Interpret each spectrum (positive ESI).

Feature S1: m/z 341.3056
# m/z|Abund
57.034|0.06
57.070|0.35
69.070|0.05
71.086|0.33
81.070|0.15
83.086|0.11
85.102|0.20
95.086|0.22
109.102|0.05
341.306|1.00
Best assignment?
Composition C21H41O3+; not identified further. Likely class: Glycerolipids. tR 6.7 min.
Peaks:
- 57.034 = C3H5O+
- 57.070 = C4H9+
- 69.070 = C5H9+
- 71.086 = C5H11+
- 81.070 = C6H9+
- 83.086 = C6H11+
- 85.102 = C6H13+
- 95.086 = C7H11+
- 109.102 = C8H13+
- 341.306 = C21H41O3+ precursor

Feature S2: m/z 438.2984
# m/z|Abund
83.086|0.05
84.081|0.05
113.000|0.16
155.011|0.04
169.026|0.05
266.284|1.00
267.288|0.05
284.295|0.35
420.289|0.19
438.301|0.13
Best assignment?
Level 3: C21H44NO6P | [M+H]+ | LPE O-16:1 or isomer. (ether lysophosphatidylethanolamine). tR 6.7 min.
Peaks:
- 83.086 = C6H11+
- 84.081 = C5H10N+
- 155.011 = C3H8O5P+
- 266.284 = C18H36N+
- 284.295 = C18H38NO+
- 420.289 = C21H43NO5P+ loss of H2O
- 438.301 = C21H45NO6P+ precursor

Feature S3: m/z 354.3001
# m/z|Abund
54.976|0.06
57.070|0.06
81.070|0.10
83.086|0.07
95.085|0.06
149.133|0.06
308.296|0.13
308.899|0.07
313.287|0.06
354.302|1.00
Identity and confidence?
Composition C21H40NO3+; not identified further. tR 6.8 min.
Peaks:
- 57.070 = C4H9+
- 81.070 = C6H9+
- 83.086 = C6H11+
- 95.085 = C7H11+
- 149.133 = C11H17+
- 308.296 = C20H38NO+ loss of CH2O2
- 354.302 = C21H40NO3+ precursor
Ranked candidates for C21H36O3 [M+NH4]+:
- Pregnanetriol, CC(O)C1(O)CCC2C3CCC4CC(O)CCC4(C)C3CCC21C 14%
- CCC1(C)CCC2C(CCC3C(C)(C(=O)OC)CCCC23C)C1O 4%
- not listed 82%

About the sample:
Sample origin: Mus musculus
Acquired on: Q Exactive
Preparation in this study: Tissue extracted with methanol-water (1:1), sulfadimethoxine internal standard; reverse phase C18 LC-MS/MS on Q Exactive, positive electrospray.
Extract: methanol-water (1:1)
Method: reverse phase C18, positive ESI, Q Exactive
Material: esophagus
Project: ABX 3D Mouse Plates 1-16
Tags: 3DMouse
Repository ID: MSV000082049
